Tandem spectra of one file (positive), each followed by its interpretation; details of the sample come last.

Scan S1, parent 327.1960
123.0438 (25, C7H7O2+), 177.0554 (32), 211.0749 (39, C14H11O2+ loss of C7H16O), 213.0866 (26), 233.1165 (27, C14H17O3+ loss of C7H10), 238.0979 (45, C16H14O2+•), 241.0866 (34, C15H13O3+ loss of C6H14), 253.1223 (42, C17H17O2+ loss of C4H10O), 255.1019 (34, C16H15O3+ loss of C5H12), 256.1097 (41, C16H16O3+•), 285.1473 (24, C18H21O3+ loss of C3H6), 309.1841 (34, C21H25O2+ loss of H2O), 312.1711 (100, C20H24O3+•), 327.1949 (92, C21H27O3+ (precursor))
Which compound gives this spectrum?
Best ion formula, uncertain: C21H27O3+. Estimated probability 0.80. Observed at 8.7 min.

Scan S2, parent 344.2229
190.0856 (7, C11H12NO2+ loss of C10H18O), 194.1174 (43, C11H16NO2+ loss of C10H14O), 222.1124 (100, C12H16NO3+ loss of C9H14), 223.1143 (13), 236.1280 (8, C13H18NO3+ loss of C8H12), 244.0968 (45, C14H14NO3+ loss of C7H16), 245.1005 (8), 264.1588 (8, C15H22NO3+ loss of C6H8), 276.1580 (9, C16H22NO3+ loss of C5H8), 288.1593 (12, C17H22NO3+ loss of C4H8), 301.1671 (38, C18H23NO3+•), 302.1726 (19), 326.2105 (8, C21H28NO2+ loss of H2O), 344.2227 (8, C21H30NO3+ (precursor))
Best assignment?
Likely formula C21H29NO3 ([M+H]+, ion C21H30NO3+). Likely class: Prenol lipids. Estimated probability 0.98. Observed at 8.8 min.
Possible structures for C21H29NO3 [M+H]+ (probability): C=C(C)C1CCC(C)=CC1c1c(O)cc(CCCCC)c(N=O)c1O 42% | something else 58%

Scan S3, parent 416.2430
106.0509 (14), 145.0598 (34), 161.0932 (14), 193.1218 (75, C12H17O2+), 217.1221 (22, C14H17O2+ loss of C10H17NO3), 231.1378 (45, C15H19O2+ loss of C9H15NO3), 257.1563 (14), 282.1588 (17, C19H22O2+•), 297.1856 (19, C20H25O2+ loss of C4H9NO3), 298.1873 (16), 299.2009 (100, C20H27O2+ loss of C4H7NO3), 300.2010 (17), 327.1955 (76, C21H27O3+ loss of C3H7NO2), 328.1989 (19)
Annotation?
Composition C24H34NO5+; not identified further. Estimated probability 0.97. Observed at 8.8 min.

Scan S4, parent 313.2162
188.0837 (12, C12H12O2+•), 193.1217 (6, C12H17O2+ loss of C9H12), 201.0913 (18, C13H13O2+ loss of C8H16), 245.1533 (100, C16H21O2+ loss of C5H8), 246.1573 (15), 257.1502 (4), 271.1681 (8, C18H23O2+ loss of C3H6)
Which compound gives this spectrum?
Composition C21H29O2+; not identified further. Estimated probability 1.00. Observed at 8.9 min.
Possible structures (probability): 11-Hydroxy-THC, CCCCCc1cc(O)c2c(c1)OC(C)(C)C1CCC(CO)=CC21 as [M+H-H2O]+ 36% | 7-Hydroxycannabidiol, C=C(C)C1CCC(CO)=CC1c1c(O)cc(CCCCC)cc1O as [M+H-H2O]+ 13% | C=C(C)C1CCC(C)=C2Oc3cc(CCCCC)cc(O)c3C21 as [M+H]+ 10% | 8-Hydroxy-delta-9-THC, CCCCCc1cc(O)c2c(c1)OC(C)(C)C1CC(O)C(C)=CC21 as [M+H-H2O]+ 9% | something else 32%

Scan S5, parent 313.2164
183.0791 (6, C13H11O+ loss of C8H18O), 188.0833 (11, C12H12O2+•), 193.1213 (9, C12H17O2+ loss of C9H12), 201.0904 (21, C13H13O2+ loss of C8H16), 202.0929 (4), 245.1530 (100, C16H21O2+ loss of C5H8), 246.1556 (13), 271.1680 (11, C18H23O2+ loss of C3H6)
What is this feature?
Composition C21H29O2+; not identified further. Estimated probability 1.00. Observed at 8.9 min.
Possible structures (probability): 11-Hydroxy-THC, CCCCCc1cc(O)c2c(c1)OC(C)(C)C1CCC(CO)=CC21 as [M+H-H2O]+ 36% | 7-Hydroxycannabidiol, C=C(C)C1CCC(CO)=CC1c1c(O)cc(CCCCC)cc1O as [M+H-H2O]+ 13% | C=C(C)C1CCC(C)=C2Oc3cc(CCCCC)cc(O)c3C21 as [M+H]+ 10% | 8-Hydroxy-delta-9-THC, CCCCCc1cc(O)c2c(c1)OC(C)(C)C1CC(O)C(C)=CC21 as [M+H-H2O]+ 9% | something else 32%

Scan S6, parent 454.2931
155.0103 (7, C3H8O5P+), 239.2373 (4, C16H31O+), 282.2788 (17, C18H36NO+ loss of C3H9O6P), 283.2812 (5), 313.2733 (100, C19H37O3+ loss of C2H8NO4P), 314.2763 (22)
What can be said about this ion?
LPE 16:0, C21H44NO7P, [M+H]+; lysophosphatidylethanolamine by its class-specific fragments. Observed at 9.1 min.

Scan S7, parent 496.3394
104.1065 (17, C5H14NO+), 124.9990 (11, C2H6O4P+), 184.0725 (100, C5H15NO4P+), 185.0753 (6), 258.1089 (5, C8H21NO6P+), 313.2717 (6, C19H37O3+ loss of C5H14NO4P), 478.3267 (5, C24H49NO6P+ loss of H2O), 496.3378 (16, C24H51NO7P+ (precursor))
What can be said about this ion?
Fragments are those of a lysophosphatidylcholine. Mass fits LPC 16:0, C24H50NO7P, as [M+H]+. Observed at 9.1 min.

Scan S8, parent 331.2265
155.0881 (15), 161.0577 (17), 183.0813 (25), 193.1223 (34, C12H17O2+ loss of C9H14O), 201.0907 (100, C13H13O2+ loss of C8H18O), 202.0932 (18), 205.1223 (14, C13H17O2+ loss of C8H14O), 217.1211 (14, C14H17O2+ loss of C7H14O), 231.1376 (31, C15H19O2+ loss of C6H12O), 243.1714 (14), 245.1530 (17, C16H21O2+ loss of C5H10O), 259.1695 (25, C17H23O2+ loss of C4H8O), 271.1681 (52, C18H23O2+ loss of C3H8O), 313.2122 (24)
Best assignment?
Composition C21H31O3+; not identified further. Estimated probability 0.98. Observed at 9.1 min.

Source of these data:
Organisms in the study include: Homo sapiens, Rattus norvegicus
Acquired on: maXis
Preparation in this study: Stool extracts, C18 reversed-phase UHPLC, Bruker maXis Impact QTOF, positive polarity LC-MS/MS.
Material: stool
Method: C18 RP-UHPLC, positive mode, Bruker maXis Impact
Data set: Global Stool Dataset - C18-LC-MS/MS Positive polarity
Tags: Stool
